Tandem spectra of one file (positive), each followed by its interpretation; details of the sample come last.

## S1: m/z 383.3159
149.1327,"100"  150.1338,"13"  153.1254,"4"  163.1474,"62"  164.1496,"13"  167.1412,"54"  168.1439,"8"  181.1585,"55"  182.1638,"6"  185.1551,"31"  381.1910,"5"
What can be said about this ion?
Best ion formula, uncertain: C23H43O4+. Another ion of the same compound would help confirm this. Eluted at 311 s.

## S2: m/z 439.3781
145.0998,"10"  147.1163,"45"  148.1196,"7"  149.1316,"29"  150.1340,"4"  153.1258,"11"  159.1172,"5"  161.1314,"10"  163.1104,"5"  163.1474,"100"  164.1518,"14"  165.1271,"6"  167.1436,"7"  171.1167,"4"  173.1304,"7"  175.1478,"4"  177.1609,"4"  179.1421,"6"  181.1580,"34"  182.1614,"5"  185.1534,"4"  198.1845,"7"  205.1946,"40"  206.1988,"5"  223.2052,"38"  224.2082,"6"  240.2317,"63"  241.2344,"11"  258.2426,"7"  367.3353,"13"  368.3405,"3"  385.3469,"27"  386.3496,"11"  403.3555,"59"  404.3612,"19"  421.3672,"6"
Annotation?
Fragment formulas: 403.3555 C27H47O2+, 223.2052 C15H27O+, 205.1946 C15H25+, 181.1580 C12H21O+, 163.1474 C12H19+, 147.1163 C11H15+. C27H51O4+; most likely C27H50O4 as [M+H]+. No structure assigned. Class: Fatty Acyls. Eluted at 350 s.
Chance of each structure for C27H50O4 [M+H]+: C=CCCCCCCCCCC(=O)OCCCCCCCCCCCCCCC(=O)O, p=0.18; 3-undec-10-enoyloxyhexadecanoic acid, C=CCCCCCCCCC(=O)OC(CCCCCCCCCCCCC)CC(=O)O, p=0.04; C=CCCCCCCCCCC(=O)OC(CCCCCCCCCCCC)CC(=O)O (in silico), p=0.03; something else, p=0.75

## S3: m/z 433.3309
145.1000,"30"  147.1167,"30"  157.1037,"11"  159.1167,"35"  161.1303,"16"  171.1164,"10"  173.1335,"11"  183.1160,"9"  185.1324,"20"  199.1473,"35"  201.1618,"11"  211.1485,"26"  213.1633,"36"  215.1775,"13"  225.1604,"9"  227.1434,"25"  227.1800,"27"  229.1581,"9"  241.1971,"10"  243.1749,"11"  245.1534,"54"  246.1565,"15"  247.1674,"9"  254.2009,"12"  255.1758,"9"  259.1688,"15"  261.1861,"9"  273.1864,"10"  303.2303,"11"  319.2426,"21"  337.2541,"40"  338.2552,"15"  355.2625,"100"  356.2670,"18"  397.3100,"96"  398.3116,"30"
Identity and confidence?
Fragments: 397.3100 C27H41O2+, 355.2625 C24H35O2+. Composition C27H45O4+; not identified further. Eluted at 356 s.
Chance of each structure for C27H46O5 [M+H-H2O]+: CC(C)OC(=O)CCC(C)C1CCC2C3C(O)CC4CC(O)CCC4(C)C3CC(O)C12C, p=0.39; CCCOC(=O)CCC(C)C1CCC2C3C(O)CC4CC(O)CCC4(C)C3CC(O)C12C, p=0.12; CC(C)OC1CC2CC(O)CCC2(C)C2CC(O)C3(C)C(C(C)CCC(=O)O)CCC3C12, p=0.04; CC(C)OC1CCC2(C)C(C1)CC(O)C1C2CC(O)C2(C)C(C(C)CCC(=O)O)CCC12, p=0.04; something else, p=0.41

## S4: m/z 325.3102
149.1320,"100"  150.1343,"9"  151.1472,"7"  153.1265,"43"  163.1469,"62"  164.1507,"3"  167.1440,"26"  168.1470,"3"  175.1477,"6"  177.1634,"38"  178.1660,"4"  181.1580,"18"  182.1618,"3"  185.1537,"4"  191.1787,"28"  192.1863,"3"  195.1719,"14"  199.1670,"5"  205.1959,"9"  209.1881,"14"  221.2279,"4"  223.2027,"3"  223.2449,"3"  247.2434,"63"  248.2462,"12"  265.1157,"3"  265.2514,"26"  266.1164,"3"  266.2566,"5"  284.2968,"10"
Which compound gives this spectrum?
Assigned ions: 265.2514 C18H33O+, 181.1580 C12H21O+, 177.1634 C13H21+, 163.1469 C12H19+, 153.1265 C10H17O+, 149.1320 C11H17+. C21H41O2+; most likely C21H40O2 as [M+H]+. No structure assigned. Eluted at 287 s.

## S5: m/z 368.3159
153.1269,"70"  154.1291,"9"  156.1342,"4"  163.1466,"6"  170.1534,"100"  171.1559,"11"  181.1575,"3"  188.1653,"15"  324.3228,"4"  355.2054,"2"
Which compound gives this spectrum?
Fragment formulas: 170.1534 C10H20NO+, 163.1466 C12H19+, 153.1269 C10H17O+. Composition C22H42NO3+; not identified further. Eluted at 271 s.

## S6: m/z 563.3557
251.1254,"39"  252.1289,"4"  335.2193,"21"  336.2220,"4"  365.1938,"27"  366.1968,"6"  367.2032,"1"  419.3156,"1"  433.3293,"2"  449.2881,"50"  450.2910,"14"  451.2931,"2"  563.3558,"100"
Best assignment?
Main product ions: 449.2881 C26H41O6+, 251.1254 C12H20NaO4+. C30H52NaO8+; most likely C30H52O8 as [M+Na]+. No structure assigned. Eluted at 313 s.

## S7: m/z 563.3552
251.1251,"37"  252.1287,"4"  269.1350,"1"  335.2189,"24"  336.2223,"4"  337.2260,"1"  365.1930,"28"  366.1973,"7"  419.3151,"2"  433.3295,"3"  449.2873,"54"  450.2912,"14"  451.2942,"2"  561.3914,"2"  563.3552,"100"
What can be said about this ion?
Assigned ions: 433.3295 C27H45O4+, 335.2189 C18H32NaO4+, 251.1251 C12H20NaO4+. C30H52NaO8+; most likely C30H52O8 as [M+Na]+. No structure assigned. Eluted at 316 s.

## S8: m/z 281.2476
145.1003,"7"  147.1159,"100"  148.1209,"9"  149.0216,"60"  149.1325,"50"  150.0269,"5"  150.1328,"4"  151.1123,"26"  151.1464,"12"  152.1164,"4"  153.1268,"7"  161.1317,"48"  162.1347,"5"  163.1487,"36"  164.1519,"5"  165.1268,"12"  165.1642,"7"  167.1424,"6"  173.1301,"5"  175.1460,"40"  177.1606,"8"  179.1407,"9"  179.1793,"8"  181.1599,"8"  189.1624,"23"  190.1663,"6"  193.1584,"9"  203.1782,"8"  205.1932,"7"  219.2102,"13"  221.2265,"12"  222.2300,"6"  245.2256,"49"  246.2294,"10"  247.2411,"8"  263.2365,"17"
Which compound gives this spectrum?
Main product ions: 245.2256 C18H29+, 149.1325 C11H17+, 147.1159 C11H15+. C18H33O2+; most likely C18H32O2 as [M+H]+. No structure assigned. Eluted at 167 s.

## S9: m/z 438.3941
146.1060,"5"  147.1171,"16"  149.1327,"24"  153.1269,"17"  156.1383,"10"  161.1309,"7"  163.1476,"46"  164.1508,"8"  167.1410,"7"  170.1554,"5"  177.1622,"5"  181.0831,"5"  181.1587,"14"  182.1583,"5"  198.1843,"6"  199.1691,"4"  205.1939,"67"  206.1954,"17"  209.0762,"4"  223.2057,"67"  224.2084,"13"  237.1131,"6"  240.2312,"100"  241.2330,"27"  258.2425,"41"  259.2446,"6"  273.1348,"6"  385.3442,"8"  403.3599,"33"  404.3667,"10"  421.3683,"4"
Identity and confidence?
Peaks explained: 258.2425 C15H32NO2+, 240.2312 C15H30NO+, 223.2057 C15H27O+, 205.1939 C15H25+, 163.1476 C12H19+, 149.1327 C11H17+. Composition C27H52NO3+; not identified further. Eluted at 329 s.

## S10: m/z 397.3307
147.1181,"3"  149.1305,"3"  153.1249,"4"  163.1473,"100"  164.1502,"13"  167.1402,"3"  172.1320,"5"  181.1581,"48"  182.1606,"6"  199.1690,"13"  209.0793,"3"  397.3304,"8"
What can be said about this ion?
Main product ions: 199.1690 C12H23O2+, 181.1581 C12H21O+, 163.1473 C12H19+. Composition C24H45O4+; not identified further. Eluted at 331 s.

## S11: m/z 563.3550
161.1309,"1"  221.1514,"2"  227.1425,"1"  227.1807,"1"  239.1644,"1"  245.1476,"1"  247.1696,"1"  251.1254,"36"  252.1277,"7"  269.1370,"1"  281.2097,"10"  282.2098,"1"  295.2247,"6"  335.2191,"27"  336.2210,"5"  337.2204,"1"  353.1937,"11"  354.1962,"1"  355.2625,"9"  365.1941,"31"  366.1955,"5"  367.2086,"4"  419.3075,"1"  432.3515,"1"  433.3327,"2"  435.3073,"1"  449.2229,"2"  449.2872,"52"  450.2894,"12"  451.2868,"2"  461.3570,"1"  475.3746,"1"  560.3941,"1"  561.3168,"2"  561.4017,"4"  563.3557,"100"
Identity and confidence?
Assigned ions: 365.1941 C20H29O6+, 251.1254 C12H20NaO4+. C30H52NaO8+; most likely C30H52O8 as [M+Na]+. No structure assigned. Eluted at 304 s.

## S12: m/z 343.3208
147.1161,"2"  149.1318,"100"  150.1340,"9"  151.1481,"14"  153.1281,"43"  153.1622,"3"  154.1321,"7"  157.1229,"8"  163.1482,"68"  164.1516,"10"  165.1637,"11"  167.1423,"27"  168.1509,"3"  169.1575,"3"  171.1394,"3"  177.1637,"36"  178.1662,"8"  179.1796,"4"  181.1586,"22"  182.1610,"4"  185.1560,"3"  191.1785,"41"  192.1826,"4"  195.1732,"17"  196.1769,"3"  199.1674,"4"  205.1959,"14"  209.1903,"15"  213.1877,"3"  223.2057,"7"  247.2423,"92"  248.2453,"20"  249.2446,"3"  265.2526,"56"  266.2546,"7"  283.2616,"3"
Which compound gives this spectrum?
Peaks explained: 163.1482 C12H19+, 149.1318 C11H17+. C21H43O3+; most likely C21H42O3 as [M+H]+. No structure assigned. Eluted at 290 s.

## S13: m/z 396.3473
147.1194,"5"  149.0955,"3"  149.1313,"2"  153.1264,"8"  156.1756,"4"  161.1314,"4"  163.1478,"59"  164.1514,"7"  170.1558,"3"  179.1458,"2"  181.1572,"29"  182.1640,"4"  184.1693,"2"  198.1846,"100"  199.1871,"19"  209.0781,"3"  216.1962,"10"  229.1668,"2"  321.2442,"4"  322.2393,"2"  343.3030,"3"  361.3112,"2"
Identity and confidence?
Fragment formulas: 198.1846 C12H24NO+, 181.1572 C12H21O+, 163.1478 C12H19+. Composition C24H46NO3+; not identified further. Eluted at 300 s.

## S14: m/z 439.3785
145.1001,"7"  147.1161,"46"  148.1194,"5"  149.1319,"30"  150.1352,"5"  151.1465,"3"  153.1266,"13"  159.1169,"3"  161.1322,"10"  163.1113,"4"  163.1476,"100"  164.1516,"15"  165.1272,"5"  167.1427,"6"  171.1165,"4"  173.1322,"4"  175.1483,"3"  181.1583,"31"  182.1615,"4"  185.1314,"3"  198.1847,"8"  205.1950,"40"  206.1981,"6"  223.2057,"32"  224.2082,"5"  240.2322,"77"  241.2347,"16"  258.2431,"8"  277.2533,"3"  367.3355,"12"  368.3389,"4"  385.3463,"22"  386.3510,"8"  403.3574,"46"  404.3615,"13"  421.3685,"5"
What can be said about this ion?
Assigned ions: 163.1476 C12H19+, 147.1161 C11H15+. C27H51O4+; most likely C27H50O4 as [M+H]+. No structure assigned. Eluted at 359 s.
Chance of each structure for C27H50O4 [M+H]+: C=CCCCCCCCCCC(=O)OCCCCCCCCCCCCCCC(=O)O, p=0.18; 3-undec-10-enoyloxyhexadecanoic acid, C=CCCCCCCCCC(=O)OC(CCCCCCCCCCCCC)CC(=O)O, p=0.04; C=CCCCCCCCCCC(=O)OC(CCCCCCCCCCCC)CC(=O)O (in silico), p=0.03; something else, p=0.75

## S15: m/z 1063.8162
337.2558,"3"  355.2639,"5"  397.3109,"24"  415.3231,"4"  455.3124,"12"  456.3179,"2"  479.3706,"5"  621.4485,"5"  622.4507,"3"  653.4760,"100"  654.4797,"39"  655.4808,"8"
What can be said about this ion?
Unknown. Eluted at 355 s.

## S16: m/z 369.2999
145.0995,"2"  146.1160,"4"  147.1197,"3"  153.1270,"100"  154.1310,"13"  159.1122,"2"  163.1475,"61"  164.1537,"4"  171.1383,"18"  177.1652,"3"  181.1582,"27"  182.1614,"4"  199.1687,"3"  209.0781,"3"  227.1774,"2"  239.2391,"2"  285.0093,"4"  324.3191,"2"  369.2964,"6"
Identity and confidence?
Composition C22H41O4+; not identified further. Another ion of the same compound would help confirm this. Eluted at 299 s.

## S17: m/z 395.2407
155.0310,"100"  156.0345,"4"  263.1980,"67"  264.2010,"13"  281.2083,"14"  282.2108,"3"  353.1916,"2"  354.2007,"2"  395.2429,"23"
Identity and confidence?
Assigned ions: 281.2083 C15H30NaO3+, 263.1980 C15H28NaO2+, 155.0310 C5H8NaO4+. C20H36NaO6+; most likely C20H36O6 as [M+Na]+. No structure assigned. Eluted at 249 s.

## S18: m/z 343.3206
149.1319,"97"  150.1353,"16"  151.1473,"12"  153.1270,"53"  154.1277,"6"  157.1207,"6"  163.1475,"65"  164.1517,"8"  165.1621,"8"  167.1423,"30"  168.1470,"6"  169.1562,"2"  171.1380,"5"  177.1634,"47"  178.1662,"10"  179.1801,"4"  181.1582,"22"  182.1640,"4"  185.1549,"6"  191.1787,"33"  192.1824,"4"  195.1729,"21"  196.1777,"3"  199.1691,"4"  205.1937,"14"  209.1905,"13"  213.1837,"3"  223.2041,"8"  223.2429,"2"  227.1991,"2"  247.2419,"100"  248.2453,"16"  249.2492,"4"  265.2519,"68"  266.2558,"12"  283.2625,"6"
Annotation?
Fragments: 265.2519 C18H33O+, 247.2419 C18H31+, 163.1475 C12H19+, 149.1319 C11H17+. C21H43O3+; most likely C21H42O3 as [M+H]+. No structure assigned. Class: Fatty Acyls. Eluted at 287 s.

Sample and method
Acquired on: maXis
Study design: Synthetic mixtures of acyl esters were made by esterification with fatty acids of different chain lengths and analysed by LC-MS/MS to create reference MS/MS spectra. These spectra support reverse metabolomics searches of public data. No biological comparison is designed.
Run type: standard
Material: synthetic acyl ester mixture with fatty acid C12:1
Method: LC-MS/MS, maXis Q-ToF, positive mode
Dataset: Synthetic mixtures of acyl esters
Keywords: acyl esters, lipid
MassIVE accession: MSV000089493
